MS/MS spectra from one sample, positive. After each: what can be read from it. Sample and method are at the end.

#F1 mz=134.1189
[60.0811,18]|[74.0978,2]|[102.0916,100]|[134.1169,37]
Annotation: C6H16NO2+; most likely C6H15NO2 as [M+H]+. No structure assigned. Estimated probability 0.96. tR 0.8 min.

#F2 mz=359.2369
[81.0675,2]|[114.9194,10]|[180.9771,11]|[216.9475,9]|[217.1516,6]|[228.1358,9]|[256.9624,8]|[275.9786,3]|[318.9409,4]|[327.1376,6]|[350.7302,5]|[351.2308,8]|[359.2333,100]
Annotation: Unknown. tR 0.9 min.

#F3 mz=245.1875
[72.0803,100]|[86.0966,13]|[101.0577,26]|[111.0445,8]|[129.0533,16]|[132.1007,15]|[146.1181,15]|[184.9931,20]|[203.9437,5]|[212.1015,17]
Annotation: C12H25N2O3+; most likely C12H24N2O3 as [M+H]+. No structure assigned. Likely class: Carboxylic acids and derivatives. Estimated probability 0.92. tR 1.0 min.

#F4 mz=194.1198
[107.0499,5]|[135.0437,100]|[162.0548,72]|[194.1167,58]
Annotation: Composition C11H16NO2+; not identified further. Estimated probability 0.92. tR 1.4 min.

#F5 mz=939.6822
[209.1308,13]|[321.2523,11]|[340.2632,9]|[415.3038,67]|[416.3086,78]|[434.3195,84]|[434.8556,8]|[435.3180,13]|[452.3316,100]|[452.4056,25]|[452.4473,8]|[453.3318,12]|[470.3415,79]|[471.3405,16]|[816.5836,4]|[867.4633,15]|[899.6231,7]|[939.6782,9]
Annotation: Unassigned. tR 1.5 min.

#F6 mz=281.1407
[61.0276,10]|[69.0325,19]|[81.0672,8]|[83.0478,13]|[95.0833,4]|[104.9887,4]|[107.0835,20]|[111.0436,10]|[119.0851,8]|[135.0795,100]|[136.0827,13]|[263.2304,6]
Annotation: Composition C15H21O5+; not identified further. Estimated probability 1.00. tR 2.7 min.
Ranked candidates for C15H22O6 [M+H-H2O]+: Cc1ccc(C2OC(CO)C(O)C(C(O)CO)O2)cc1C 18%; Cc1ccc(C2OCC(O)C(C(O)C(O)CO)O2)cc1C 8%; other 74%

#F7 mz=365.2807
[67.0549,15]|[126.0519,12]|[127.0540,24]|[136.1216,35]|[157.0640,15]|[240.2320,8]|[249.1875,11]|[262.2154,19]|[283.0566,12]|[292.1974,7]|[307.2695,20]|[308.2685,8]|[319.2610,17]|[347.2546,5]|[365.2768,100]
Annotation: [M+Na]+ of C19H38N2O3: Lauramidopropyl betaine, CCCCCCCCCCCC(=O)NCCC[N+](C)(C)CC(=O)[O-], or an isomer much like it. Estimated probability 0.93. tR 2.8 min.
Ranked candidates for C19H38N2O3 [M+Na]+: Lauramidopropyl betaine, CCCCCCCCCCCC(=O)NCCC[N+](C)(C)CC(=O)[O-] 93%; other 7%

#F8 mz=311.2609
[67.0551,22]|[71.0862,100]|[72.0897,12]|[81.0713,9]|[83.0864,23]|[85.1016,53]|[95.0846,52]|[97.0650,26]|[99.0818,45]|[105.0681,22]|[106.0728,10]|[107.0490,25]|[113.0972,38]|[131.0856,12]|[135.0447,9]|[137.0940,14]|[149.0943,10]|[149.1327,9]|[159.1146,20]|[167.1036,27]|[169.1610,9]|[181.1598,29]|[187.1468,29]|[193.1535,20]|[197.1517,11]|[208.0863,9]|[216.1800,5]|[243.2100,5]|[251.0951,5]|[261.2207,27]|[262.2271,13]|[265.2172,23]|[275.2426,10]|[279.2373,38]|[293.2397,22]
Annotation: Composition C19H35O3+; not identified further. Estimated probability 0.96. tR 3.1 min.

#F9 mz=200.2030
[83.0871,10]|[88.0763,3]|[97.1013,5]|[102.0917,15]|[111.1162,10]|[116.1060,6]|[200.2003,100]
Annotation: C12H26NO+; most likely C12H25NO as [M+H]+. No structure assigned. Estimated probability 0.99. tR 3.2 min.
Ranked candidates for C12H25NO [M+H]+: Dodecanamide, CCCCCCCCCCCC(N)=O 48%; other 52%

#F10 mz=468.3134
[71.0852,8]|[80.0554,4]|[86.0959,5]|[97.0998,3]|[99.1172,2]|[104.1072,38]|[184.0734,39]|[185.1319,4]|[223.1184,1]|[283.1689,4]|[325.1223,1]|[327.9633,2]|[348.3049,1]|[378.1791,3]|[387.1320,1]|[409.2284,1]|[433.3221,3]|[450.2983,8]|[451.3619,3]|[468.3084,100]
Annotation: Fragments are those of a lysophosphatidylcholine. Mass fits LPC 14:0, C22H46NO7P, as [M+H]+. tR 3.2 min.

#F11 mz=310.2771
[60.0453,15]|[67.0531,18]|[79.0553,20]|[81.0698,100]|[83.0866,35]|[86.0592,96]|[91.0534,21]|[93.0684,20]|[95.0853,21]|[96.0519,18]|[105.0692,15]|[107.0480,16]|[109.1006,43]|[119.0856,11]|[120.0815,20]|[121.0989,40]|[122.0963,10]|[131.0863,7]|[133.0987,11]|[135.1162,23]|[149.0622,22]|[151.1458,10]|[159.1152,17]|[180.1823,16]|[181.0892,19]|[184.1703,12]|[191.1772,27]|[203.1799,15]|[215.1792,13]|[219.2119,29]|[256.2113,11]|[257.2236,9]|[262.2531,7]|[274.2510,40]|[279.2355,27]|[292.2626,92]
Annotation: Composition C19H36NO2+; not identified further. Estimated probability 1.00. tR 3.2 min.

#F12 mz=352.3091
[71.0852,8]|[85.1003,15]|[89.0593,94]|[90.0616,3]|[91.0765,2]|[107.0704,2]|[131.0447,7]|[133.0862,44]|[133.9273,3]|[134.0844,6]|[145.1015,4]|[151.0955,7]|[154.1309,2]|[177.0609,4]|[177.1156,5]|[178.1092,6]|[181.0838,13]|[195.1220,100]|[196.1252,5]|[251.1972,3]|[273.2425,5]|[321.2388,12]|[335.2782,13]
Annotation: C18H42NO5+; most likely C18H38O5 as [M+NH4]+. No structure assigned. Likely class: Organooxygen compounds. Estimated probability 0.94. tR 3.2 min.
Ranked candidates for C18H38O5 [M+NH4]+: 2-[2-[2-(2-decoxyethoxy)ethoxy]ethoxy]ethanol, CCCCCCCCCCOCCOCCOCCOCCO 19%; 2-[2-[2-[2-(8-methylnonoxy)ethoxy]ethoxy]ethoxy]ethanol, CC(C)CCCCCCCOCCOCCOCCOCCO 5%; other 76%

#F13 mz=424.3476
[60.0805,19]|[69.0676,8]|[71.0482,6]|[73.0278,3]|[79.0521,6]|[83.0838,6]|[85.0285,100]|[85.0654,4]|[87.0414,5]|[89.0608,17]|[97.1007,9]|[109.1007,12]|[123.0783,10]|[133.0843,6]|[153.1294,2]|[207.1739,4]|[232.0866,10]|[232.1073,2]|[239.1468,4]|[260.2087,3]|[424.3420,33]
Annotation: Composition C25H46NO4+; not identified further. Likely class: Fatty Acyls. Estimated probability 1.00. tR 3.3 min.

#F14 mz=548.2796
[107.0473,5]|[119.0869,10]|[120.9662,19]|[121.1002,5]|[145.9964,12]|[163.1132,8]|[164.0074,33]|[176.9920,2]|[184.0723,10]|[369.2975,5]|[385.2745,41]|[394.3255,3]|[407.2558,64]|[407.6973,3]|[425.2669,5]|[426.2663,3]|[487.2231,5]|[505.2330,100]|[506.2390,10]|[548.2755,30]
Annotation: Composition C27H44NNaO7P+; not identified further. Estimated probability 0.98. tR 3.4 min.

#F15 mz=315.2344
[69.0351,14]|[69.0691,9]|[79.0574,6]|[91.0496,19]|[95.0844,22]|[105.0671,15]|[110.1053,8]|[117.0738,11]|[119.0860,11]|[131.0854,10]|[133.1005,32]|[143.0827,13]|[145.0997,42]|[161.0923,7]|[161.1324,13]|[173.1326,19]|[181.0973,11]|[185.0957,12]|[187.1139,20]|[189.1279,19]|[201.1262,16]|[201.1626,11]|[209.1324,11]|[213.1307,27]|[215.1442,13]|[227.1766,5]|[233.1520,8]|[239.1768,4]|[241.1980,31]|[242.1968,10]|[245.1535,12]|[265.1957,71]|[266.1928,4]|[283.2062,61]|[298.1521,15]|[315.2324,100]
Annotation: Composition C21H31O2+; not identified further. Estimated probability 0.99. tR 3.4 min.

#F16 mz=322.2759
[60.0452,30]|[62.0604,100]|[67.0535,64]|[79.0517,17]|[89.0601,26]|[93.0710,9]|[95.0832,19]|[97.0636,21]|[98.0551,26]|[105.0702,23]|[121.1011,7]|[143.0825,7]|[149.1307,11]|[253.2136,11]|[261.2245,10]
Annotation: NAE 18:3, C20H35NO2, [M+H]+; N-acylethanolamine by its class-specific fragments. tR 3.5 min.

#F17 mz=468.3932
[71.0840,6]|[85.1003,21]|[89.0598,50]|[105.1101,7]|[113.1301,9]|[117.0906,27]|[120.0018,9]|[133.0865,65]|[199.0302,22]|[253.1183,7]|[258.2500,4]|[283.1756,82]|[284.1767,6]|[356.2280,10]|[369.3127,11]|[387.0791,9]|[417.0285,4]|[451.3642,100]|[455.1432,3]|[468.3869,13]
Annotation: C24H54NO7+; most likely C24H50O7 as [M+NH4]+. No structure assigned. Estimated probability 0.90. tR 3.5 min.
Ranked candidates for C24H50O7 [M+NH4]+: Hexaethylene glycol monododecyl ether, CCCCCCCCCCCCOCCOCCOCCOCCOCCOCCO 25%; CCCCCCCCCCC(C)OCCOCCOCCOCCOCCOCCO (in silico) 4%; CCCCCCCC(CCCC)OCCOCCOCCOCCOCCOCCO 3%; other 68%

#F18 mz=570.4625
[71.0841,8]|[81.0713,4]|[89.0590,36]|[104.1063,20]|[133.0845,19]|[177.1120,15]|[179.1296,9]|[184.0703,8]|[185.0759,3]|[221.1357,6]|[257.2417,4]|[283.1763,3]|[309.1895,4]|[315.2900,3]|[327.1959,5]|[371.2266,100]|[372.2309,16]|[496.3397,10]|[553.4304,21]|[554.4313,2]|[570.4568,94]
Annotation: C29H64NO9+; most likely C29H60O9 as [M+NH4]+. No structure assigned. Estimated probability 0.91. tR 3.6 min.
Ranked candidates for C29H60O9 [M+NH4]+: CCCCCCCCCCCC(C)OCCOCCOCCOCCOCCOCCOCCOCCO 23%; CCCCCCCCCCCCCOCCOCCOCCOCCOCCOCCOCCOCCO 6%; CCCCCCC(CCCCCC)OCCOCCOCCOCCOCCOCCOCCOCCO (in silico) 3%; other 68%

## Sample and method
Mass spectrometer: 6560 Q-TOF LC/MS
Study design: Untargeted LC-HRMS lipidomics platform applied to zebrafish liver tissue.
Preparation in this study: Lipid extraction of zebrafish liver; LC-MS/MS on an Agilent 6560 ion mobility Q-TOF, MS2 acquisition of pooled QC samples.
Run type: pooled QC
Dataset: Lipidomics of zebrafish liver tissues
Tags: lipidomics
MassIVE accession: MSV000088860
